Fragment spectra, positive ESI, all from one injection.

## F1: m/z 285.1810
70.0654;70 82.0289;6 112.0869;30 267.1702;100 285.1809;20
Best ion formula, uncertain: C14H25N2O4+. This ion alone may not settle the call. (p = 0.63). RT 2.9 min.
Annotated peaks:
  70.0654 C4H8N+
  82.0289 C4H4NO+
  267.1702 C14H23N2O3+ loss of H2O
  285.1809 precursor

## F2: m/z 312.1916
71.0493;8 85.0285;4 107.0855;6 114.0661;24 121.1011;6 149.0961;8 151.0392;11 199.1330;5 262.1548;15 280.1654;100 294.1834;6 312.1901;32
Best ion formula, uncertain: C15H26N3O4+. (p = 0.81). RT 2.9 min.
Annotated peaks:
  71.0493 C4H7O+
  85.0285 C4H5O2+
  107.0855 C8H11+
  114.0661 C4H8N3O+ loss of C11H18O3
  121.1011 C9H13+ loss of C6H13N3O4
  149.0961 C10H13O+ loss of C5H13N3O3
  151.0392 C8H7O3+ loss of C7H19N3O
  199.1330 C11H19O3+ loss of C4H7N3O
  262.1548 C14H20N3O2+ loss of CH6O2
  280.1654 C14H22N3O3+ loss of CH4O
  312.1901 precursor

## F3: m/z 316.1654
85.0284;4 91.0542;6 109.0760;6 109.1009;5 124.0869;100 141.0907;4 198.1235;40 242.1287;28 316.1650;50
Likely formula C17H21N3O3 ([M+H]+, ion C17H22N3O3+). (p = 0.99). RT 2.7 min.
Annotated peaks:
  85.0284 C4H5O2+
  91.0542 C7H7+
  109.0760 C6H9N2+
  109.1009 C8H13+
  124.0869 C6H10N3+ loss of C11H12O3
  141.0907 C8H13O2+ loss of C9H9N3O
  198.1235 C9H16N3O2+ loss of C8H6O
  242.1287 C14H16N3O+ loss of C3H6O2
  316.1650 precursor

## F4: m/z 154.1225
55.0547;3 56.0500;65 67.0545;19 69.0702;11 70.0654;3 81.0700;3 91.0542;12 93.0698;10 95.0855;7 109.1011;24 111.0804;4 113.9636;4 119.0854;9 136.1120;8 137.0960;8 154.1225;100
The ion is C9H16NO+. (p = 1.00). RT 2.7 min.
Annotated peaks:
  55.0547 C4H7+ loss of C5H9NO
  56.0500 C3H6N+ loss of C6H10O
  67.0545 C5H7+ loss of C4H9NO
  69.0702 C5H9+ loss of C4H7NO
  70.0654 C4H8N+ loss of C5H8O
  81.0700 C6H9+ loss of C3H7NO
  91.0542 C7H7+ loss of C2H9NO
  93.0698 C7H9+ loss of C2H7NO
  95.0855 C7H11+ loss of C2H5NO
  109.1011 C8H13+ loss of CH3NO
  111.0804 C7H11O+ loss of C2H5N
  119.0854 C9H11+ loss of H2O + NH3
  136.1120 C9H14N+ loss of H2O
  137.0960 C9H13O+ loss of NH3
  154.1225 precursor
Possible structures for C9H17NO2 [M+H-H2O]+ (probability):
  0.09 gabapentin, NCC1(CC(=O)O)CCCCC1
  0.04 9-iminononanoic acid, N=CCCCCCCCC(=O)O
  0.87 other

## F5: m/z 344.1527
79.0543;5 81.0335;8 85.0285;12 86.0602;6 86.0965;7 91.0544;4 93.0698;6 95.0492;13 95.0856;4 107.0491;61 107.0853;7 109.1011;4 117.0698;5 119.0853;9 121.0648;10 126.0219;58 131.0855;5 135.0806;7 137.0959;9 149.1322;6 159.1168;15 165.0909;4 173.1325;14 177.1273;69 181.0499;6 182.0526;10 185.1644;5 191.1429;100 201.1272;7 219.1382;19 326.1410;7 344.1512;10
Best ion formula, uncertain: C16H26NO5S+. (p = 0.54). RT 2.9 min.
Annotated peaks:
  79.0543 C6H7+
  81.0335 C5H5O+
  85.0285 C4H5O2+
  86.0602 C4H8NO+
  86.0965 C5H12N+
  91.0544 C7H7+
  93.0698 C7H9+
  95.0492 C6H7O+
  95.0856 C7H11+
  107.0491 C7H7O+
  107.0853 C8H11+
  109.1011 C8H13+
  117.0698 C9H9+
  119.0853 C9H11+
  121.0648 C8H9O+
  126.0219 C2H8NO3S+
  131.0855 C10H11+
  135.0806 C9H11O+
  137.0959 C9H13O+
  149.1322 C11H17+ loss of C5H9NO5S
  159.1168 C12H15+ loss of C4H11NO5S
  165.0909 C10H13O2+ loss of C6H13NO3S
  173.1325 C13H17+ loss of C3H9NO5S
  177.1273 C12H17O+ loss of C4H9NO4S
  181.0499 C9H9O4+ loss of C7H17NOS
  191.1429 C13H19O+ loss of C3H7NO4S
  201.1272 C14H17O+ loss of C2H9NO4S
  219.1382 C14H19O2+ loss of C2H7NO3S
  326.1410 C16H24NO4S+ loss of H2O
  344.1512 precursor

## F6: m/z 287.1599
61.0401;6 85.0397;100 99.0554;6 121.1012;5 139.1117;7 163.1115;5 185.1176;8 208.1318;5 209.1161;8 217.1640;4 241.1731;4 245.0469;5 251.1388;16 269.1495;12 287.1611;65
Likely formula C13H22N2O5 ([M+H]+, ion C13H23N2O5+). (p = 0.82). RT 2.6 min.
Annotated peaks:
  85.0397 C3H5N2O+
  99.0554 C4H7N2O+ loss of C9H16O4
  121.1012 C9H13+ loss of C4H10N2O5
  139.1117 C9H15O+ loss of C4H8N2O4
  163.1115 C11H15O+ loss of C2H8N2O4
  185.1176 C10H17O3+ loss of C3H6N2O2
  209.1161 C12H17O3+ loss of CH6N2O2
  251.1388 C13H19N2O3+ loss of 2 H2O
  269.1495 C13H21N2O4+ loss of H2O
  287.1611 precursor
Possible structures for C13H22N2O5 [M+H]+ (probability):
  0.13 O=C(O)CCCCCCCC(C(=O)O)C1CNC(=O)N1 (in silico)
  0.87 other

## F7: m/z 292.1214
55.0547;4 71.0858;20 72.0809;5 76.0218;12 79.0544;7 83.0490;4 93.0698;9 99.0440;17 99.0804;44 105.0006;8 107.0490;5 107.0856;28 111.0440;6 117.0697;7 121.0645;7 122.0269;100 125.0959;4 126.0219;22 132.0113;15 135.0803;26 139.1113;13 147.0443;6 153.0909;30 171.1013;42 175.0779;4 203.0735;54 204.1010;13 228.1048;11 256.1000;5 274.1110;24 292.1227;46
Likely formula C12H21NO5S ([M+H]+, ion C12H22NO5S+). Class: Carboxylic acids and derivatives. (p = 0.97). RT 2.9 min.
Annotated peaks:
  55.0547 C4H7+
  71.0858 C5H11+
  72.0809 C4H10N+
  76.0218 C2H6NS+
  79.0544 C6H7+
  83.0490 C5H7O+
  93.0698 C7H9+ loss of C5H13NO5S
  99.0440 C5H7O2+ loss of C7H15NO3S
  99.0804 C6H11O+ loss of C6H11NO4S
  105.0006 C3H5O2S+ loss of C9H17NO3
  107.0490 C7H7O+ loss of C5H15NO4S
  107.0856 C8H11+ loss of C4H11NO5S
  111.0440 C6H7O2+ loss of C6H15NO3S
  117.0697 C9H9+ loss of C3H13NO5S
  121.0645 C8H9O+ loss of C4H13NO4S
  122.0269 C3H8NO2S+ loss of C9H14O3
  125.0959 C8H13O+ loss of C4H9NO4S
  126.0219 C2H8NO3S+ loss of C10H14O2
  132.0113 C4H6NO2S+ loss of C8H16O3
  135.0803 C9H11O+ loss of C3H11NO4S
  139.1113 C9H15O+ loss of C3H7NO4S
  147.0443 C9H7O2+ loss of C3H15NO3S
  153.0909 C9H13O2+ loss of C3H9NO3S
  171.1013 C9H15O3+ loss of C3H7NO2S
  175.0779 C8H15O2S+ loss of C4H7NO3
  203.0735 C9H15O3S+ loss of C3H7NO2
  204.1010 C12H14NO2+ loss of H8O3S
  228.1048 C11H18NO2S+ loss of CH2O2 + H2O
  256.1000 C12H18NO3S+ loss of 2 H2O
  274.1110 C12H20NO4S+ loss of H2O
  292.1227 precursor

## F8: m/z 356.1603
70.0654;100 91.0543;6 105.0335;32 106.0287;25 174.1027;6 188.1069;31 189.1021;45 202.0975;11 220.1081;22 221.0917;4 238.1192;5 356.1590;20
Likely formula C19H21N3O4 ([M+H]+, ion C19H22N3O4+). (p = 0.98). RT 2.8 min.
Annotated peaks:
  70.0654 C4H8N+
  91.0543 C7H7+
  105.0335 C7H5O+
  106.0287 C6H4NO+
  174.1027 C10H12N3+ loss of C9H10O4
  188.1069 C12H14NO+ loss of C7H8N2O3
  189.1021 C11H13N2O+ loss of C8H9NO3
  202.0975 C11H12N3O+ loss of C8H10O3
  220.1081 C11H14N3O2+ loss of C8H8O2
  221.0917 C11H13N2O3+ loss of C8H9NO
  238.1192 C11H16N3O3+ loss of C8H6O
  356.1590 precursor

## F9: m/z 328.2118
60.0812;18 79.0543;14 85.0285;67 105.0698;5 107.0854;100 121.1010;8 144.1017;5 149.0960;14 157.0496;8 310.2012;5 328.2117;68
CAR 10:2;O, C17H29NO5, [M+H]+; acylcarnitine by its class-specific fragments. RT 2.8 min.
Annotated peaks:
  60.0812 C3H10N+
  79.0543 C6H7+
  85.0285 C4H5O2+
  105.0698 C8H9+
  107.0854 C8H11+
  121.1010 C9H13+
  144.1017 C7H14NO2+ loss of C10H16O3
  149.0960 C10H13O+ loss of C7H17NO4
  157.0496 C7H9O4+ loss of C10H21NO
  310.2012 C17H28NO4+ loss of H2O
  328.2117 precursor

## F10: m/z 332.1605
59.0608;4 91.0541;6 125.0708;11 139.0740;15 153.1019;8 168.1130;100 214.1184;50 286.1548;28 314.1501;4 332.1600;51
Likely formula C17H21N3O4 ([M+H]+, ion C17H22N3O4+). Class: Carboxylic acids and derivatives. (p = 0.98). RT 2.6 min.
Annotated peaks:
  59.0608 C2H7N2+
  91.0541 C7H7+
  125.0708 C6H9N2O+
  139.0740 C6H9N3O+•
  153.1019 C8H13N2O+ loss of C9H9NO3
  168.1130 C8H14N3O+ loss of C9H8O3
  214.1184 C9H16N3O3+ loss of C8H6O
  286.1548 C16H20N3O2+ loss of CH2O2
  314.1501 C17H20N3O3+ loss of H2O
  332.1600 precursor

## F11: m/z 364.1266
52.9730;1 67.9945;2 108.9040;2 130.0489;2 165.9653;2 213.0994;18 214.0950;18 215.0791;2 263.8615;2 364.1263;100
The ion is C18H19N3NaO4+. (p = 0.99). RT 2.7 min.
Annotated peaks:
  130.0489 C5H8NO3+
  213.0994 C11H14N2NaO+ loss of C7H5NO3
  214.0950 C10H13N3NaO+ loss of C8H6O3
  215.0791 C10H12N2NaO2+ loss of C8H7NO2
  364.1263 precursor

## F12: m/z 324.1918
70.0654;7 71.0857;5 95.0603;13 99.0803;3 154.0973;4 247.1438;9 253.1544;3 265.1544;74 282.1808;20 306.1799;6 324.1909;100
Best ion formula, uncertain: C16H26N3O4+. (p = 0.83). RT 2.8 min.
Annotated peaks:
  70.0654 C4H8N+
  71.0857 C5H11+
  95.0603 C5H7N2+
  99.0803 C6H11O+
  154.0973 C7H12N3O+ loss of C9H14O3
  247.1438 C14H19N2O2+ loss of C2H7NO2
  253.1544 C13H21N2O3+ loss of C3H5NO
  265.1544 C14H21N2O3+ loss of C2H5NO
  282.1808 C14H24N3O3+ loss of C2H2O
  324.1909 precursor

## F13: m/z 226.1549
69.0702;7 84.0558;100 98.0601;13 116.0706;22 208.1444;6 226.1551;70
Best ion formula, uncertain: C11H20N3O2+. (p = 0.85). RT 2.9 min.
Annotated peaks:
  69.0702 C5H9+ loss of C6H11N3O2
  84.0558 C3H6N3+ loss of C8H14O2
  98.0601 C5H8NO+ loss of C6H12N2O
  116.0706 C5H10NO2+ loss of C6H10N2
  208.1444 C11H18N3O+ loss of H2O
  226.1551 precursor

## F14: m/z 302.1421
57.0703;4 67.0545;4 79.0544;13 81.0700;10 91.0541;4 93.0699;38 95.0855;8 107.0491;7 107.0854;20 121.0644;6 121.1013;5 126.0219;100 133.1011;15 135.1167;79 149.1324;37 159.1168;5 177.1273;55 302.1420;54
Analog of FA 18:3 amide of taurine; mass difference -84.0939, -C6H12. Formula C14H23NO4S, [M+H]+. Treat the relationship as a lead only. RT 2.9 min.
Annotated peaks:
  67.0545 C5H7+
  79.0544 C6H7+
  81.0700 C6H9+
  93.0699 C7H9+
  95.0855 C7H11+
  107.0854 C8H11+ loss of C6H13NO4S
  121.0644 C8H9O+ loss of C6H15NO3S
  121.1013 C9H13+ loss of C5H11NO4S
  126.0219 C2H8NO3S+ loss of C12H16O
  133.1011 C10H13+ loss of C4H11NO4S
  135.1167 C10H15+ loss of C4H9NO4S
  149.1324 C11H17+ loss of C3H7NO4S
  159.1168 C12H15+ loss of C2H9NO4S
  177.1273 C12H17O+ loss of C2H7NO3S
  302.1420 precursor

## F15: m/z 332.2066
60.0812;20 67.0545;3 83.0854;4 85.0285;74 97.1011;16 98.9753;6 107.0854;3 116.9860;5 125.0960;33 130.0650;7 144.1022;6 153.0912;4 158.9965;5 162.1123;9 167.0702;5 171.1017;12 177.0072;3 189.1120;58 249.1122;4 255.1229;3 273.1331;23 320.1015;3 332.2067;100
acylcarnitine; CAR 9:1;O2; C16H29NO6; [M+H]+. Only the carbons, unsaturation and extra oxygens of the chain are known. RT 2.8 min.
Annotated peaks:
  60.0812 C3H10N+
  67.0545 C5H7+
  83.0854 C6H11+
  85.0285 C4H5O2+
  97.1011 C7H13+
  107.0854 C8H11+
  125.0960 C8H13O+
  130.0650 C9H8N+
  144.1022 C7H14NO2+ loss of C9H16O4
  153.0912 C9H13O2+ loss of C7H17NO4
  162.1123 C7H16NO3+ loss of C9H14O3
  167.0702 C9H11O3+ loss of C7H19NO3
  171.1017 C9H15O3+ loss of C7H15NO3
  189.1120 C9H17O4+ loss of C7H13NO2
  255.1229 C13H19O5+ loss of C3H11NO
  273.1331 C13H21O6+ loss of C3H9N
  332.2067 precursor

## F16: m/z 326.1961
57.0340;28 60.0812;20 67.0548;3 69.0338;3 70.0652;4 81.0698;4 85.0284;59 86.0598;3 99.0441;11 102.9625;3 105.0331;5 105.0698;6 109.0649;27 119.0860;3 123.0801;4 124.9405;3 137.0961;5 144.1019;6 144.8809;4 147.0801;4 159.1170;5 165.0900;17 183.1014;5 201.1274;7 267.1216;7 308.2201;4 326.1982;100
Fragments are those of a acylcarnitine. Mass fits CAR 10:3;O, C17H27NO5, as [M+H]+. RT 2.9 min.
Annotated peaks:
  57.0340 C3H5O+
  60.0812 C3H10N+
  67.0548 C5H7+
  69.0338 C4H5O+
  70.0652 C4H8N+
  81.0698 C6H9+
  85.0284 C4H5O2+
  86.0598 C4H8NO+
  99.0441 C5H7O2+
  105.0331 C7H5O+
  105.0698 C8H9+
  109.0649 C7H9O+
  119.0860 C9H11+
  123.0801 C8H11O+
  137.0961 C9H13O+ loss of C8H15NO4
  144.1019 C7H14NO2+ loss of C10H14O3
  147.0801 C10H11O+ loss of C7H17NO4
  159.1170 C12H15+ loss of C5H13NO5
  165.0900 C10H13O2+ loss of C7H15NO3
  183.1014 C10H15O3+ loss of C7H13NO2
  201.1274 C14H17O+ loss of C3H11NO4
  267.1216 C14H19O5+ loss of C3H9N
  326.1982 precursor

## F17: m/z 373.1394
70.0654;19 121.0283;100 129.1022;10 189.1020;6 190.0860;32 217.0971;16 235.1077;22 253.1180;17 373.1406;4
Likely formula C19H20N2O6 ([M+H]+, ion C19H21N2O6+). Class: Benzene and substituted derivatives. (p = 0.99). RT 2.9 min.
Annotated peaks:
  70.0654 C4H8N+
  121.0283 C7H5O2+
  129.1022 C6H13N2O+
  189.1020 C11H13N2O+ loss of C8H8O5
  190.0860 C11H12NO2+ loss of C8H9NO4
  217.0971 C12H13N2O2+ loss of C7H8O4
  235.1077 C12H15N2O3+ loss of C7H6O3
  253.1180 C12H17N2O4+ loss of C7H4O2
  373.1406 precursor
Possible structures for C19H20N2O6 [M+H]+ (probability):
  0.14 2,5-bis[(2-hydroxybenzoyl)amino]pentanoic acid, O=C(NCCCC(NC(=O)c1ccccc1O)C(=O)O)c1ccccc1O
  0.04 2,5-bis[(4-hydroxybenzoyl)amino]pentanoic acid, O=C(NCCCC(NC(=O)c1ccc(O)cc1)C(=O)O)c1ccc(O)cc1
  0.82 other

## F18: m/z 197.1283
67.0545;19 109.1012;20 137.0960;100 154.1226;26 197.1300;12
The ion is C10H17N2O2+. (p = 1.00). RT 2.7 min.
Annotated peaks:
  67.0545 C5H7+ loss of C5H10N2O2
  109.1012 C8H13+ loss of C2H4N2O2
  137.0960 C9H13O+ loss of CH4N2O
  154.1226 C9H16NO+ loss of HNCO
  197.1300 precursor

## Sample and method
Source given for the study: environmental samples
Instrument: Q Exactive
Method: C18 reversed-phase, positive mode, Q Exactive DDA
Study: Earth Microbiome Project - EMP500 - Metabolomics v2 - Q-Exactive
